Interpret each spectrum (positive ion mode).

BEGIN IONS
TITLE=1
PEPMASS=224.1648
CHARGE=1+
93.0699 1
95.0856 1
107.0857 1
113.9640 1
124.0761 1
135.1169 1
136.0756 2
136.1121 1
138.0913 2
141.9585 1
148.0754 1
150.0913 3
152.1071 4 C9H14NO+
159.9689 1
162.0911 1
163.0993 4
164.1070 22 C10H14NO+
175.1120 3
178.1228 5 C11H16NO+
178.1585 1
180.1385 2
206.1542 78 C13H20NO+
224.1649 100 C13H22NO2+ (precursor)
END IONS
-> Likely formula C13H21NO2 ([M+H]+, ion C13H22NO2+). Confidence 0.86. Eluted at 8.2 min.

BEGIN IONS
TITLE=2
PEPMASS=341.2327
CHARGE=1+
81.0702 13 C6H9+
91.0542 8 C7H7+
93.0700 14 C7H9+
95.0856 14 C7H11+
105.0700 10 C8H9+
107.0855 11 C8H11+
109.0648 13 C7H9O+
109.1012 8 C8H13+
119.0856 12 C9H11+
121.0650 9 C8H9O+
121.1014 10 C9H13+
123.0805 36 C8H11O+
125.0962 11 C8H13O+
131.0857 13 C10H11+
133.1012 8 C10H13+
135.0804 12 C9H11O+
145.1012 11 C11H13+
147.0807 7 C10H11O+
149.0963 37 C10H13O+
157.1014 10 C12H13+
159.1169 9 C12H15+
161.0964 11 C11H13O+
171.1168 7 C13H15+
175.1120 8 C12H15O+
217.1589 11
273.1846 22 C18H25O2+
291.1953 100 C18H27O3+
305.2108 8 C19H29O3+
END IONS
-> Likely formula C19H32O5 ([M+H]+, ion C19H33O5+). Confidence 0.95. Eluted at 8.2 min.

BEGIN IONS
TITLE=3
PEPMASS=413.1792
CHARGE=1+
81.0702 3 C6H9+
95.0490 3 C6H7O+
95.0855 3 C7H11+
105.0700 3 C8H9+
107.0853 3 C8H11+
109.0646 4 C7H9O+
109.1015 3 C8H13+
119.0855 3 C9H11+
121.0649 3 C8H9O+
121.1015 3 C9H13+
123.0803 3 C8H11O+
131.0857 2 C10H11+
133.1010 3 C10H13+
135.0807 3 C9H11O+
145.1011 2 C11H13+
149.0963 2 C10H13O+
159.1170 2 C12H15+
173.0966 3 C12H13O+
209.0787 28 C9H14NaO4+
213.0738 5 C8H14NaO5+
223.0942 7 C10H16NaO4+
227.0891 21 C9H16NaO5+
257.1173 2 C16H17O3+
292.1990 7
306.2131 3
309.1306 39 C14H22NaO6+
313.1247 11
413.1790 100 C18H30NaO9+ (precursor)
END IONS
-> Likely formula C18H30O9 ([M+Na]+, ion C18H30NaO9+). Confidence 0.92. Eluted at 8.2 min.

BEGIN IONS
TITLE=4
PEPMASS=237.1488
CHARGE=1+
81.0700 19 C6H9+
93.0700 22 C7H9+
95.0856 18 C7H11+
105.0699 18 C8H9+
107.0856 34 C8H11+
109.1014 20 C8H13+
119.0856 21 C9H11+
121.1013 24 C9H13+
131.0857 21 C10H11+
133.1013 23 C10H13+
135.0805 26 C9H11O+
137.0962 18 C9H13O+
149.0962 21 C10H13O+
149.1322 18 C11H17+
159.1171 42 C12H15+
161.0964 19 C11H13O+
163.0756 31 C10H11O2+
163.1122 22 C11H15O+
177.0913 41 C11H13O2+
177.1275 42 C12H17O+
179.1069 90 C11H15O2+
191.1432 22 C13H19O+
193.1050 19
195.1381 31 C12H19O2+
205.0860 19
205.1218 27 C13H17O2+
219.1383 34 C14H19O2+
237.1486 100 C14H21O3+ (precursor)
END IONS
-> Likely formula C14H20O3 ([M+H]+, ion C14H21O3+). Confidence 0.76. Eluted at 8.3 min.
Ranked candidates for C14H20O3 [M+H]+: CC(=O)C=C(C)C12OOC(C=C1C)CC2(C)C 25%; CC(=O)C=C(C)C12OC1(C)C1OC1CC2(C)C 6%; other 69%

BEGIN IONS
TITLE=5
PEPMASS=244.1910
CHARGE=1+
79.0544 1
81.0700 6 C6H9+
83.0857 7 C6H11+
86.0965 2
93.0699 6 C7H9+
95.0855 3
97.0648 3
97.1012 1
100.0757 1
107.0855 6 C8H11+
109.1012 3
111.0805 4
114.0914 1
121.1011 4
123.1169 1
135.1168 3
149.1326 27 C11H17+
159.1169 6 C12H15+
166.1590 19 C11H20N+
167.1431 14 C11H19O+
177.1274 4 C12H17O+
184.1696 5 C11H22NO+
194.1540 5 C12H20NO+
195.1378 2
199.1692 1
212.1646 100 C12H22NO2+
213.1126 1
213.1484 2
END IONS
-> Likely formula C13H25NO3 ([M+H]+, ion C13H26NO3+). Confidence 1.00. Eluted at 8.3 min.

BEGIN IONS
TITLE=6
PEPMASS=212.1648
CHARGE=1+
79.0545 7 C6H7+
81.0701 27 C6H9+
83.0857 34 C6H11+
88.9522 6
93.0700 33 C7H9+
95.0857 14 C7H11+
97.0649 16 C6H9O+
97.1008 5 C7H13+
100.0759 7 C5H10NO+
107.0857 25 C8H11+
109.1013 12 C8H13+
110.0958 5 C7H12N+
111.0807 12 C7H11O+
114.0915 6 C6H12NO+
121.1012 16 C9H13+
135.1168 23 C10H15+
149.1327 70 C11H17+
152.1433 11 C10H18N+
153.1275 20 C10H17O+
159.1169 9 C12H15+
166.1592 93 C11H20N+
167.1431 22 C11H19O+
170.1542 24 C10H20NO+
171.1369 6
180.1108 15
184.1697 15 C11H22NO+
194.1535 7 C12H20NO+
212.1634 100 C12H22NO2+ (precursor)
END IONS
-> Ion formula C12H22NO2+; adduct and structure open. Confidence 1.00. May be an in-source fragment of scan 5. Eluted at 8.3 min.

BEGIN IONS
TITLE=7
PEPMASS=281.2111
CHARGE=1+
79.0545 5 C6H7+
81.0701 8 C6H9+
83.0857 6 C6H11+
91.0542 7 C7H7+
93.0700 12 C7H9+
95.0493 7 C6H7O+
95.0856 9 C7H11+
99.0805 20 C6H11O+
105.0701 6 C8H9+
107.0856 8 C8H11+
109.1013 6 C8H13+
111.0805 7 C7H11O+
113.0961 6 C7H13O+
119.0855 7 C9H11+
121.1012 5 C9H13+
126.1026 12
133.1012 14 C10H13+
135.0805 6 C9H11O+
135.1168 10 C10H15+
137.0961 9 C9H13O+
147.1170 8 C11H15+
151.1119 73 C10H15O+
161.0963 5
165.1277 8 C11H17O+
177.1275 6 C12H17O+
249.1125 6
249.1851 38 C16H25O2+
281.2096 100 C17H29O3+ (precursor)
END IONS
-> Ion formula C17H29O3+; adduct and structure open. Confidence 0.99. Eluted at 8.3 min.

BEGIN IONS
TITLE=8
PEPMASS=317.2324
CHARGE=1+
79.0545 21 C6H7+
83.0857 69 C6H11+
85.1013 44 C6H13+
91.0543 25 C7H7+
93.0699 34 C7H9+
95.0856 62 C7H11+
99.0805 41 C6H11O+
105.0700 20 C8H9+
107.0856 41 C8H11+
109.1013 38 C8H13+
111.0805 64 C7H11O+
113.0962 59 C7H13O+
119.0856 38 C9H11+
121.1013 23 C9H13+
133.1013 38 C10H13+
137.0962 53 C9H13O+
139.0755 54 C8H11O2+
147.1170 26 C11H15+
151.1119 82 C10H15O+
155.1068 44 C9H15O2+
157.0862 29 C8H13O3+
165.1276 28 C11H17O+
189.1123 43 C9H17O4+
203.1797 44 C15H23+
221.1902 23 C15H25O+
249.1851 100 C16H25O2+
267.1955 23 C16H27O3+
281.2112 66 C17H29O3+
END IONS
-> Likely formula C17H32O5 ([M+H]+, ion C17H33O5+). Confidence 0.96. Eluted at 8.3 min.

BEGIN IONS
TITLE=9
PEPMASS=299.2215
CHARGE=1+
81.0701 21 C6H9+
83.0856 15 C6H11+
93.0700 16 C7H9+
95.0856 23 C7H11+
105.0701 14 C8H9+
107.0855 20 C8H11+
109.1013 11 C8H13+
111.0809 11 C7H11O+
119.0857 17 C9H11+
121.1012 13 C9H13+
131.0859 10 C10H11+
133.1013 100 C10H13+
139.0392 10 C7H7O3+
139.0756 12 C8H11O2+
143.0858 11 C11H11+
145.1010 13 C11H13+
147.1168 14 C11H15+
151.1121 12 C10H15O+
157.1015 11 C12H13+
159.1170 41 C12H15+
161.0964 16 C11H13O+
171.1172 11
189.0914 17
201.1639 20 C15H21+
207.1015 12
217.1230 11
235.0957 10
249.1860 13
END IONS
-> Ion formula C17H31O4+; adduct and structure open. Another ion of the same compound would help confirm this. Confidence 0.94. Eluted at 8.3 min.

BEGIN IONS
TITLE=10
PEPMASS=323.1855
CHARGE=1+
81.0701 16 C6H9+
93.0699 16 C7H9+
95.0856 17 C7H11+
105.0700 27 C8H9+
107.0855 13 C8H11+
119.0856 18 C9H11+
135.0805 13 C9H11O+
145.1013 19 C11H13+
149.0962 14 C10H13O+
157.1014 17 C12H13+
159.1169 15 C12H15+
161.0963 15 C11H13O+
169.1014 16 C13H13+
185.1326 14 C14H17+
189.0910 16 C12H13O2+
199.1480 14 C15H19+
209.1329 27 C16H17+
211.1482 14 C16H19+
213.0913 30
217.1226 13 C14H17O2+
227.1432 28 C16H19O+
245.1536 22 C16H21O2+
255.1380 100 C17H19O2+
273.1485 91 C17H21O3+
291.1588 29 C17H23O4+
291.1950 19
305.1745 31 C18H25O4+
323.1850 14 C18H27O5+ (precursor)
END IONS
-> Ion formula C18H27O5+; adduct and structure open. Confidence 1.00. Eluted at 8.3 min.

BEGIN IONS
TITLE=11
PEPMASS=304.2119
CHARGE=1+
81.0701 2
83.0857 2
93.0699 2
95.0492 6 C6H7O+
97.0648 2
99.0441 11 C5H7O2+
99.0805 5 C6H11O+
107.0491 2
107.0855 2
111.0440 3
121.0648 5 C8H9O+
125.0598 1
125.0962 1
129.0547 2
131.0704 23 C6H11O3+
137.0598 5 C8H9O2+
139.0755 7 C8H11O2+
167.0705 4 C9H11O3+
177.1275 10 C12H17O+
191.1430 9 C13H19O+
195.1381 100 C12H19O2+
209.1530 1
219.1382 10 C14H19O2+
237.1487 42 C14H21O3+
251.1643 16 C15H23O3+
255.1591 20 C14H23O4+
269.1744 4
287.1856 1
END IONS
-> Likely formula C15H26O5 ([M+NH4]+, ion C15H30NO5+). Confidence 0.90. Eluted at 8.4 min.

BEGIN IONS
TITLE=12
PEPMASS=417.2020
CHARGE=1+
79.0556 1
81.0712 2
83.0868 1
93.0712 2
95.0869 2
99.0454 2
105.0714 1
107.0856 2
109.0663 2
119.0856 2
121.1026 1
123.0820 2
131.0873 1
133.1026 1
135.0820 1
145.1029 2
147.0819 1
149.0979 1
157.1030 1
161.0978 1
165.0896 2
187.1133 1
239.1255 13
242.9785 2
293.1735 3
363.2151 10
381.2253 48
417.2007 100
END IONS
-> Not annotated. Eluted at 8.4 min.

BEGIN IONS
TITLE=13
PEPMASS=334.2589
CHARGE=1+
85.1013 50 C6H13+
93.0699 20 C7H9+
95.0855 39 C7H11+
97.0648 20 C6H9O+
99.0804 21 C6H11O+
107.0856 33 C8H11+
109.1013 19 C8H13+
111.0804 28 C7H11O+
113.0961 93 C7H13O+
119.0856 28 C9H11+
133.1012 24 C10H13+
137.0961 22 C9H13O+
139.0754 23 C8H11O2+
143.0703 27 C7H11O3+
151.1118 18 C10H15O+
155.1067 27 C9H15O2+
157.0860 44 C8H13O3+
165.0911 20 C10H13O2+
165.1275 37 C11H17O+
170.1541 22 C10H20NO+
175.0968 19 C8H15O4+
189.1122 27 C9H17O4+
203.1796 67 C15H23+
221.1902 28 C15H25O+
231.1745 26 C16H23O+
249.1849 95 C16H25O2+
267.1952 36 C16H27O3+
281.2109 100 C17H29O3+
END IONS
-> Ion formula C17H36NO5+; adduct and structure open. Confidence 0.98. Eluted at 8.4 min.

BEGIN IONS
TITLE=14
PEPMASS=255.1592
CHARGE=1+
83.0857 2
88.0217 10
90.0174 5
95.0856 5 C7H11+
100.0758 5
107.0856 4 C8H11+
109.1013 17 C8H13+
111.0805 3
121.1013 2
121.9895 4
123.1171 3
125.0963 5 C8H13O+
135.0805 5 C9H11O+
135.1169 3
137.0963 7 C9H13O+
139.0754 12 C8H11O2+
149.1326 12 C11H17+
151.1483 10 C11H19+
153.0912 3
167.1433 8 C11H19O+
175.1483 2
177.1273 2
191.1071 3
191.1432 4
193.1588 4
195.1382 100 C12H19O2+
237.1479 3
255.1597 9 C14H23O4+ (precursor)
END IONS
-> Ion formula C14H23O4+; adduct and structure open. Confidence 0.99. Eluted at 8.4 min.

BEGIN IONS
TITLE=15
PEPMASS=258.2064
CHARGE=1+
79.0544 4 C6H7+
83.0856 1
97.1013 2
107.0856 8 C8H11+
111.1169 2
124.1122 25 C8H14N+
125.0962 4 C8H13O+
135.0806 2
152.1071 20
153.0910 2
170.1177 100 C9H16NO2+
198.1854 4 C12H24NO+
203.1273 1
226.1804 84 C13H24NO2+
END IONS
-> Likely formula C14H27NO3 ([M+H]+, ion C14H28NO3+). Confidence 0.95. Eluted at 8.5 min.
Ranked candidates for C14H27NO3 [M+H]+: 9-oxo-9-(pentylamino)nonanoic acid, CCCCCNC(=O)CCCCCCCC(=O)O 11%; CCC(C)CNC(=O)CCCCCCCC(=O)O (in silico) 7%; other 82%

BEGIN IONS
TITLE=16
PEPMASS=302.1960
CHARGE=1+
82.0290 1
84.0446 4
93.0701 2
96.0445 4
98.0602 4 C5H8NO+
99.1169 2
100.0394 20 C4H6NO2+
111.1169 10 C8H15+
114.0551 4 C5H8NO2+
115.0392 2
116.0707 10 C5H10NO2+
118.0500 1
128.0709 2
132.0656 83 C5H10NO3+
142.0500 75 C6H8NO3+
144.0656 11 C6H10NO3+
156.0657 11 C7H10NO3+
158.0814 10 C7H12NO3+
159.0654 2
160.0608 2
174.0763 100 C7H12NO4+
176.0919 19 C7H14NO4+
193.0860 4
242.1753 1
253.1073 2
270.1701 4
284.2367 2
302.1953 14 C15H28NO5+ (precursor)
END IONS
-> Ion formula C15H28NO5+; adduct and structure open. Confidence 0.99. Eluted at 8.5 min.

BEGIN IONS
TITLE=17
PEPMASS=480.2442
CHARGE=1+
87.0442 44 C4H7O2+
101.0598 21 C5H9O2+
105.0546 3
115.0391 2
119.0704 21 C5H11O3+
151.0754 1
155.0704 100 C8H11O3+
173.0811 26 C8H13O4+
175.1111 1
187.0966 7 C9H15O4+
191.0915 5 C8H15O5+
205.1073 20 C9H17O5+
241.1070 10 C12H17O5+
259.1176 23 C12H19O6+
273.1322 2
291.1436 18 C13H23O7+
331.1382 1
345.1555 3
377.1808 4 C17H29O9+
447.3470 3
462.2841 2
END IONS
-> Likely formula C21H34O11 ([M+NH4]+, ion C21H38NO11+). Confidence 0.99. Eluted at 8.5 min.
Ranked candidates for C21H34O11 [M+NH4]+: COC(=O)CC(C)OC(=O)CC(C)OC(=O)CC(C)OC(=O)CC(C)OC(=O)CC(C)O (in silico) 18%; other 82%

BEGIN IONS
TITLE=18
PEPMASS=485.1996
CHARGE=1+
81.0702 5 C6H9+
83.0492 2 C5H7O+
93.0699 3 C7H9+
95.0491 2 C6H7O+
95.0855 4 C7H11+
107.0856 4 C8H11+
109.1012 4 C8H13+
119.0856 3 C9H11+
121.1012 3 C9H13+
133.1012 3 C10H13+
135.0800 3 C9H11O+
143.0853 2 C11H11+
145.1013 3 C11H13+
159.0803 1 C11H11O+
161.0940 4 C9H14NaO+
173.0965 3 C12H13O+
187.1117 2 C13H15O+
195.0634 11 C8H12NaO4+
209.0791 11 C9H14NaO4+
213.0736 9 C8H14NaO5+
219.1876 4
281.0995 7 C12H18NaO6+
295.1151 27 C13H20NaO6+
299.1095 20 C12H20NaO7+
381.1525 17 C17H26NaO8+
385.1468 7 C16H26NaO9+
447.3436 2
485.1997 100 C21H34NaO11+ (precursor)
END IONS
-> Likely formula C21H34O11 ([M+Na]+, ion C21H34NaO11+). Confidence 0.94. Eluted at 8.5 min.
Ranked candidates for C21H34O11 [M+Na]+: COC(=O)CC(C)OC(=O)CC(C)OC(=O)CC(C)OC(=O)CC(C)OC(=O)CC(C)O (in silico) 23%; other 77%

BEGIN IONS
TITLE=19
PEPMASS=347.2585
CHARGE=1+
81.0701 62 C6H9+
93.0700 47 C7H9+
95.0492 30 C6H7O+
95.0856 90 C7H11+
105.0700 33 C8H9+
107.0856 52 C8H11+
109.1013 92 C8H13+
111.0442 33 C6H7O2+
115.0391 63 C5H7O3+
115.0755 31 C6H11O2+
119.0856 38 C9H11+
121.1013 60 C9H13+
131.0855 30 C10H11+
133.1013 31 C10H13+
135.1168 35 C10H15+
137.0962 32 C9H13O+
145.1014 48 C11H13+
149.1326 29 C11H17+
159.1170 46 C12H15+
161.1326 27 C12H17+
185.1325 28 C14H17+
187.0965 37
191.1068 28 C12H15O2+
205.1225 30 C13H17O2+
297.2194 29
315.2316 100 C21H31O2+
329.1748 45
347.2566 71 C22H35O3+ (precursor)
END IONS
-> Best ion formula, uncertain: C22H35O3+. Another ion of the same compound would help confirm this. Confidence 0.80. Eluted at 8.5 min.

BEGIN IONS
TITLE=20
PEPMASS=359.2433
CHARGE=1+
79.0544 7 C6H7+
81.0701 15 C6H9+
93.0699 8 C7H9+
95.0492 11 C6H7O+
95.0856 9 C7H11+
97.1012 7 C7H13+
99.0805 7 C6H11O+
105.0700 6 C8H9+
107.0856 9 C8H11+
109.0649 57 C7H9O+
119.0855 7 C9H11+
121.1012 11 C9H13+
123.0805 27 C8H11O+
125.0962 9 C8H13O+
131.0856 9 C10H11+
135.0804 7 C9H11O+
139.1118 8 C9H15O+
145.1013 8 C11H13+
149.0962 22 C10H13O+
159.1169 7 C12H15+
161.0962 6 C11H13O+
217.1592 7
219.1381 9
251.1641 11
273.1848 26 C18H25O2+
291.1953 100 C18H27O3+
305.2108 18 C19H29O3+
359.2420 7 C19H35O6+ (precursor)
END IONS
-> Likely formula C19H34O6 ([M+H]+, ion C19H35O6+). Confidence 0.96. Eluted at 8.5 min.

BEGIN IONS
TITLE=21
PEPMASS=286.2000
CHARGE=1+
81.0701 3
83.0493 5 C5H7O+
93.0699 1
99.0441 4
105.0699 2
109.1013 1
111.0441 100 C6H7O2+
115.0391 3
119.0856 7 C9H11+
121.1012 17 C9H13+
133.1012 4
137.1324 2
143.0704 14 C7H11O3+
157.1014 5 C12H13+
159.1170 15 C12H15+
161.0962 4
173.1327 5 C13H17+
177.0910 2
177.1274 4
179.1068 4
183.1170 7 C14H15+
201.1274 9 C14H17O+
219.1382 20 C14H19O2+
233.1538 13 C15H21O2+
237.1486 18 C14H21O3+
241.2357 7
251.1645 1
269.1752 2
END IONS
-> Likely formula C15H24O4 ([M+NH4]+, ion C15H28NO4+). Confidence 0.99. Eluted at 8.6 min.

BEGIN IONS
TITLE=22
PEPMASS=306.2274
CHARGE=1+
81.0701 1
83.0494 3
97.0649 3
99.0806 1
101.0597 2
111.0442 27 C6H7O2+
111.1169 39 C8H15+
113.0599 2
115.0755 18 C6H11O2+
129.0547 15 C6H9O3+
129.1275 20 C8H17O+
143.0704 51 C7H11O3+
147.0653 3
161.0811 100 C7H13O4+
165.0916 1
193.0861 2
211.0966 1
225.1120 3
239.1645 3
271.1909 10 C15H27O4+
275.1493 1
END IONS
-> Likely formula C15H28O5 ([M+NH4]+, ion C15H32NO5+). Confidence 0.99. Eluted at 8.7 min.

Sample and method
Source given for the study: environmental samples
MS platform: Q Exactive
Run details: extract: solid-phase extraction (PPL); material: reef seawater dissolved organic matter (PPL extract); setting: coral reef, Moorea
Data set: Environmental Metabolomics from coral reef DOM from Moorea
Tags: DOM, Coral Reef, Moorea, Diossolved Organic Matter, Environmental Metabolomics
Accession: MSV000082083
